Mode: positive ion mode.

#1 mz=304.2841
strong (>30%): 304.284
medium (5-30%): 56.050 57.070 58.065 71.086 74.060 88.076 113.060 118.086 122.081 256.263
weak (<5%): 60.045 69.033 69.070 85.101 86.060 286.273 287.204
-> Ion formula C17H38NO3+; adduct and structure open. Class: Organonitrogen compounds. Confidence 0.99. Elutes at 163 s.
Peak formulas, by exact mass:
  304.284 = precursor
  286.273 = C17H36NO2+ (H2O lost)
  256.263 = C16H34NO+ (CH4O2 lost)
  122.081 = C4H12NO3+
  118.086 = C5H12NO2+
  113.060 = C6H9O2+
  88.076 = C4H10NO+
  86.060 = C4H8NO+
  85.101 = C6H13+
  74.060 = C3H8NO+
  71.086 = C5H11+
  69.070 = C5H9+
  69.033 = C4H5O+
  60.045 = C2H6NO+
  58.065 = C3H8N+
  57.070 = C4H9+
  56.050 = C3H6N+

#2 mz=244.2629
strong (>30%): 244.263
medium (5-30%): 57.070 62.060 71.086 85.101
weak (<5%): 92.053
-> Ion formula C15H34NO+; adduct and structure open. Confidence 1.00. Elutes at 162 s.
Peak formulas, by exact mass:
  244.263 = precursor
  85.101 = C6H13+
  71.086 = C5H11+
  62.060 = C2H8NO+
  57.070 = C4H9+

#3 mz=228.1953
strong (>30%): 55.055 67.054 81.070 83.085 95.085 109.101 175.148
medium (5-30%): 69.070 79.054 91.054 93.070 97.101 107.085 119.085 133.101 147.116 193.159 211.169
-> Ion formula C13H26NO2+; adduct and structure open. Confidence 1.00. Elutes at 162 s.
Peak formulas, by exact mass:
  211.169 = C13H23O2+ (NH3 lost)
  193.159 = C13H21O+ (H2O + NH3 lost)
  175.148 = C13H19+ (2 H2O + NH3 lost)
  147.116 = C11H15+ (C2H11NO2 lost)
  133.101 = C10H13+ (C3H13NO2 lost)
  119.085 = C9H11+
  109.101 = C8H13+
  107.085 = C8H11+
  97.101 = C7H13+
  95.085 = C7H11+
  93.070 = C7H9+
  91.054 = C7H7+
  83.085 = C6H11+
  81.070 = C6H9+
  79.054 = C6H7+
  69.070 = C5H9+
  67.054 = C5H7+
  55.055 = C4H7+

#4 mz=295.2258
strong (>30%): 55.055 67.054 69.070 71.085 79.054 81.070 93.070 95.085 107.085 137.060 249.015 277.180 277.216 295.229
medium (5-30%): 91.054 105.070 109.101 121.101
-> C18H30O3, [M+H]+: FA 18:3;O or an isomer (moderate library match). Class: fatty acid. Elutes at 165 s.
Peak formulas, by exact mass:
  295.229 = precursor
  277.216 = C18H29O2+ (H2O lost)
  121.101 = C9H13+
  109.101 = C8H13+
  107.085 = C8H11+
  105.070 = C8H9+
  95.085 = C7H11+
  93.070 = C7H9+
  91.054 = C7H7+
  81.070 = C6H9+
  79.054 = C6H7+
  71.085 = C5H11+
  69.070 = C5H9+
  67.054 = C5H7+
  55.055 = C4H7+

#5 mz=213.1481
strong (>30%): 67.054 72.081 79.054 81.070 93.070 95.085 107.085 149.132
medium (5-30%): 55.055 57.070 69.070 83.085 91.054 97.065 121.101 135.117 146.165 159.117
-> Ion formula C12H21O3+; adduct and structure open. Confidence 1.00. Elutes at 160 s.
Peak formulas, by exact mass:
  159.117 = C12H15+ (3 H2O lost)
  149.132 = C11H17+ (CH2O2 + H2O lost)
  135.117 = C10H15+ (C2H6O3 lost)
  121.101 = C9H13+ (C3H8O3 lost)
  107.085 = C8H11+
  97.065 = C6H9O+
  95.085 = C7H11+
  93.070 = C7H9+
  91.054 = C7H7+
  83.085 = C6H11+
  81.070 = C6H9+
  79.054 = C6H7+
  69.070 = C5H9+
  67.054 = C5H7+
  57.070 = C4H9+
  55.055 = C4H7+
Structure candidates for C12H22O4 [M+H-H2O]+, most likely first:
  Dodecanedioic acid, O=C(O)CCCCCCCCCCC(=O)O 13%
  something else 87%

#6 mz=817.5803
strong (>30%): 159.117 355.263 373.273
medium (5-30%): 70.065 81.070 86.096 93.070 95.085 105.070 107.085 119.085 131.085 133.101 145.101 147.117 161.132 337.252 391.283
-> Level 2: cholic acid | C24H40O5 | [2M+H]+ | CC(CCC(=O)O)C1CCC2C3C(O)CC4CC(O)CCC4(C)C3CC(O)C12C Ambiguous: Muricholic acid (CC(CCC(=O)O)C1CCC2C3C(O)C(O)C4CC(O)CCC4(C)C3CCC12C) fits too. Compound class: Steroids and steroid derivatives. Elutes at 159 s.
Peak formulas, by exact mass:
  373.273 = C24H37O3+
  355.263 = C24H35O2+
  337.252 = C24H33O+
  161.132 = C12H17+
  159.117 = C12H15+
  147.117 = C11H15+
  145.101 = C11H13+
  133.101 = C10H13+
  131.085 = C10H11+
  119.085 = C9H11+
  107.085 = C8H11+
  105.070 = C8H9+
  95.085 = C7H11+
  93.070 = C7H9+
  81.070 = C6H9+

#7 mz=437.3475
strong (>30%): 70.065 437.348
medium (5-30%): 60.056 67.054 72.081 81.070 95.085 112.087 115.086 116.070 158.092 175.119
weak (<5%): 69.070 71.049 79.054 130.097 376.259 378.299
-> C24H45N4O3+; most likely C24H44N4O3 as [M+H]+. No structure assigned. Class: Carboxylic acids and derivatives. Confidence 0.98. Elutes at 168 s.
Peak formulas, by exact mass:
  437.348 = precursor
  378.299 = C23H40NO3+ (CH5N3 lost)
  175.119 = C6H15N4O2+
  158.092 = C6H12N3O2+
  130.097 = C5H12N3O+
  116.070 = C5H10NO2+
  115.086 = C5H11N2O+
  112.087 = C5H10N3+
  95.085 = C7H11+
  81.070 = C6H9+
  79.054 = C6H7+
  72.081 = C4H10N+
  71.049 = C4H7O+
  70.065 = C4H8N+
  69.070 = C5H9+
  67.054 = C5H7+

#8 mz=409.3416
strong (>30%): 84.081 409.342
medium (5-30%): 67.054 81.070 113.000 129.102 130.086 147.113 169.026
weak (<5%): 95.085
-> C24H45N2O3+; most likely C24H44N2O3 as [M+H]+. No structure assigned. Class: Carboxylic acids and derivatives. Confidence 0.98. Elutes at 168 s.
Peak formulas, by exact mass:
  409.342 = precursor
  147.113 = C6H15N2O2+
  130.086 = C6H12NO2+
  129.102 = C6H13N2O+
  95.085 = C7H11+
  84.081 = C5H10N+
  81.070 = C6H9+
  67.054 = C5H7+

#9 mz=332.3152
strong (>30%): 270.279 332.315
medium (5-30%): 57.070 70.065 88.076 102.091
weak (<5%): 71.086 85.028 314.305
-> C19H42NO3+; most likely C19H41NO3 as [M+H]+. No structure assigned. Class: Organonitrogen compounds. Confidence 0.91. Elutes at 164 s.
Peak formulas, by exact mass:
  332.315 = precursor
  314.305 = C19H40NO2+ (H2O lost)
  270.279 = C17H36NO+ (C2H6O2 lost)
  102.091 = C5H12NO+
  88.076 = C4H10NO+
  85.028 = C4H5O2+
  71.086 = C5H11+
  70.065 = C4H8N+
  57.070 = C4H9+
Structure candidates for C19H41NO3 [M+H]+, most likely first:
  CCCCCCCCCCCCCN(CCO)CCOCCO (in silico) 20%
  something else 80%

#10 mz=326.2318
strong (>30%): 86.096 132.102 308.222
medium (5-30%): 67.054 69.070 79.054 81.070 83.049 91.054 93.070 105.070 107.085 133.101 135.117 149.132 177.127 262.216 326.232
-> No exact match. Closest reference: JA-L-Ile, CCC=CCC1C(=O)CCC1CC(=O)NC(C(=O)O)C(C)CC ([M+H]+ 324.2169), shifted by +2.0157 (+H2). Ion C18H32NO4+, neutral C18H31NO4. The scaffold is a hypothesis. Elutes at 159 s.
Peak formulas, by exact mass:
  326.232 = precursor
  308.222 = C18H30NO3+ (H2O lost)
  262.216 = C17H28NO+ (CH2O2 + H2O lost)
  177.127 = C12H17O+
  149.132 = C11H17+
  135.117 = C10H15+
  133.101 = C10H13+
  132.102 = C6H14NO2+
  107.085 = C8H11+
  105.070 = C8H9+
  93.070 = C7H9+
  91.054 = C7H7+
  86.096 = C5H12N+
  83.049 = C5H7O+
  81.070 = C6H9+
  79.054 = C6H7+
  69.070 = C5H9+
  67.054 = C5H7+

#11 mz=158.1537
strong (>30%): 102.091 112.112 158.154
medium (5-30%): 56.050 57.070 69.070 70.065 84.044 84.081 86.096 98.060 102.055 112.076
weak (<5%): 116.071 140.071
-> C9H20NO+; most likely C9H19NO as [M+H]+. No structure assigned. Confidence 0.98. Elutes at 164 s.
Peak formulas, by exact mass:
  158.154 = precursor
  112.112 = C7H14N+ (C2H6O lost)
  102.091 = C5H12NO+ (C4H8 lost)
  86.096 = C5H12N+ (C4H8O lost)
  84.081 = C5H10N+ (C4H10O lost)
  70.065 = C4H8N+ (C5H12O lost)
  69.070 = C5H9+ (C4H11NO lost)
  57.070 = C4H9+
  56.050 = C3H6N+
Structure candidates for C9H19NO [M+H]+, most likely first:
  N,N-dibutylformamide, CCCCN(C=O)CCCC 12%
  N-(2-methylpropyl)pentanamide, CCCCC(=O)NCC(C)C 4%
  something else 84%

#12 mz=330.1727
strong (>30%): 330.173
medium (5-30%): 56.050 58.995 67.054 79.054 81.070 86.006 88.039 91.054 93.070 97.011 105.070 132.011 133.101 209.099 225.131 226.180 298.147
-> Ion formula C16H28NO4S+; adduct and structure open. Class: Carboxylic acids and derivatives. Confidence 0.93. Elutes at 156 s.
Peak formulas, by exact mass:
  330.173 = precursor
  298.147 = C15H24NO3S+ (CH4O lost)
  226.180 = C13H24NO2+
  225.131 = C13H21OS+
  209.099 = C12H17OS+
  133.101 = C10H13+
  132.011 = C4H6NO2S+
  105.070 = C8H9+
  97.011 = C5H5S+
  93.070 = C7H9+
  91.054 = C7H7+
  88.039 = C3H6NO2+
  86.006 = C3H4NS+
  81.070 = C6H9+
  79.054 = C6H7+
  67.054 = C5H7+
  58.995 = C2H3S+
  56.050 = C3H6N+

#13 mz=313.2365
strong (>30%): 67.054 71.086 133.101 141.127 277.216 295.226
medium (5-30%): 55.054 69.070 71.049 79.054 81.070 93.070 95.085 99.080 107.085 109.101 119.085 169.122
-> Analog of FA 18:3;O; mass difference +18.0106, +H2O. Ion formula C18H33O4+. Most simply water added: a hydrated form, or a less dehydrated ion of the same compound, position undetermined. Treat the relationship as a lead only. Elutes at 161 s.
Peak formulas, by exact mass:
  295.226 = C18H31O3+ (H2O lost)
  277.216 = C18H29O2+ (2 H2O lost)
  169.122 = C10H17O2+
  141.127 = C9H17O+
  133.101 = C10H13+
  119.085 = C9H11+
  109.101 = C8H13+
  107.085 = C8H11+
  99.080 = C6H11O+
  95.085 = C7H11+
  93.070 = C7H9+
  81.070 = C6H9+
  79.054 = C6H7+
  71.086 = C5H11+
  71.049 = C4H7O+
  69.070 = C5H9+
  67.054 = C5H7+
  55.054 = C4H7+

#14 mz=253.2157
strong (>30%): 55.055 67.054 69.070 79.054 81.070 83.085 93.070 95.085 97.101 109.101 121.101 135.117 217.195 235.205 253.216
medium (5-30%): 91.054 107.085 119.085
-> Ion formula C16H29O2+; adduct and structure open. Class: Fatty Acyls. Confidence 1.00. Elutes at 158 s.
Peak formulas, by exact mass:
  253.216 = precursor
  235.205 = C16H27O+ (H2O lost)
  217.195 = C16H25+ (2 H2O lost)
  135.117 = C10H15+
  121.101 = C9H13+
  119.085 = C9H11+
  109.101 = C8H13+
  107.085 = C8H11+
  97.101 = C7H13+
  95.085 = C7H11+
  93.070 = C7H9+
  91.054 = C7H7+
  83.085 = C6H11+
  81.070 = C6H9+
  79.054 = C6H7+
  69.070 = C5H9+
  67.054 = C5H7+
  55.055 = C4H7+

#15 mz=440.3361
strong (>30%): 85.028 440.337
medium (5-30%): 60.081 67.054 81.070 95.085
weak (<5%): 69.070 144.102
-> Lipid: CAR 18:2;O (C25H45NO5, [M+H]+). The places of the oxygens and of any double bond are not determined. Elutes at 168 s.
Peak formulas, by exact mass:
  440.337 = precursor
  144.102 = C7H14NO2+
  95.085 = C7H11+
  85.028 = C4H5O2+
  81.070 = C6H9+
  69.070 = C5H9+
  67.054 = C5H7+
  60.081 = C3H10N+

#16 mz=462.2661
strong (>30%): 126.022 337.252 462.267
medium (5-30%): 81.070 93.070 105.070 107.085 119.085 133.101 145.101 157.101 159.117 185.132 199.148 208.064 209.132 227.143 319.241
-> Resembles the [M+H-2H2O]+ spectrum of Taurocholic acid (CC(CCC(=O)NCCS(=O)(=O)O)C1CCC2C3C(O)CC4CC(O)CCC4(C)C3CC(O)C12C, m/z 480.2778); the precursor differs by -H2O. Ion formula C26H40NO4S+. Elutes at 162 s.
Peak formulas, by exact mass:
  462.267 = precursor
  337.252 = C24H33O+
  319.241 = C24H31+
  209.132 = C16H17+
  208.064 = C7H14NO4S+
  199.148 = C15H19+
  185.132 = C14H17+
  159.117 = C12H15+
  157.101 = C12H13+
  145.101 = C11H13+
  133.101 = C10H13+
  126.022 = C2H8NO3S+
  119.085 = C9H11+
  107.085 = C8H11+
  105.070 = C8H9+
  93.070 = C7H9+
  81.070 = C6H9+

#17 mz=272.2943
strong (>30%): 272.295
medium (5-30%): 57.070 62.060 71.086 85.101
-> C17H38NO+; most likely C17H37NO as [M+H]+. No structure assigned. Confidence 0.99. Elutes at 168 s.
Peak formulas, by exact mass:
  272.295 = precursor
  85.101 = C6H13+
  71.086 = C5H11+
  62.060 = C2H8NO+
  57.070 = C4H9+
Structure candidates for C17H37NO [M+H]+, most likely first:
  CCCCCCCCCCCCCC(C)NCCO (in silico) 12%
  2-pentadecoxyethanamine, CCCCCCCCCCCCCCCOCCN 10%
  something else 78%

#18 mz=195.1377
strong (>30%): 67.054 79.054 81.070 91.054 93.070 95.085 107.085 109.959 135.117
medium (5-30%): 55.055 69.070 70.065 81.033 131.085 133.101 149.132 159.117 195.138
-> Formula only (level 4): ion C12H19O2+; adduct uncertain. Elutes at 157 s.
Peak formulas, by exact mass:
  195.138 = precursor
  159.117 = C12H15+ (2 H2O lost)
  149.132 = C11H17+ (CH2O2 lost)
  135.117 = C10H15+ (C2H4O2 lost)
  133.101 = C10H13+ (C2H6O2 lost)
  131.085 = C10H11+ (C2H8O2 lost)
  107.085 = C8H11+ (C4H8O2 lost)
  95.085 = C7H11+
  93.070 = C7H9+
  91.054 = C7H7+
  81.070 = C6H9+
  81.033 = C5H5O+
  79.054 = C6H7+
  69.070 = C5H9+
  67.054 = C5H7+
  55.055 = C4H7+

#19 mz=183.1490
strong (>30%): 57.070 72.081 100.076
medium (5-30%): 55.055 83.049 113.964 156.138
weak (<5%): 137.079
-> Ion formula C10H19N2O+; adduct and structure open. Confidence 1.00. Elutes at 163 s.
Peak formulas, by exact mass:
  156.138 = C9H18NO+ (HCN lost)
  100.076 = C5H10NO+ (C5H9N lost)
  83.049 = C5H7O+
  72.081 = C4H10N+
  57.070 = C4H9+
  55.055 = C4H7+

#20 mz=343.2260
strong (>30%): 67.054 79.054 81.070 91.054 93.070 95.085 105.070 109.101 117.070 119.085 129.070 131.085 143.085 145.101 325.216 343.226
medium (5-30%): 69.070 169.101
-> Ion formula C22H31O3+; adduct and structure open. Confidence 1.00. Elutes at 165 s.
Peak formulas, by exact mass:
  343.226 = precursor
  325.216 = C22H29O2+ (H2O lost)
  169.101 = C13H13+
  145.101 = C11H13+
  143.085 = C11H11+
  131.085 = C10H11+
  129.070 = C10H9+
  119.085 = C9H11+
  117.070 = C9H9+
  109.101 = C8H13+
  105.070 = C8H9+
  95.085 = C7H11+
  93.070 = C7H9+
  91.054 = C7H7+
  81.070 = C6H9+
  79.054 = C6H7+
  69.070 = C5H9+
  67.054 = C5H7+

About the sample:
Organism: Mus musculus
MS platform: Q Exactive
Sample metadata: time: 12 days post infection; setting: jejunum; material: small intestine tissue; health: healthy; treatment: uninfected control; distance from anus: 25 cm; method: C8 reverse phase, positive mode, Q Exactive ddMS2
Data set: Mice GIMap Small-Intestine Positive
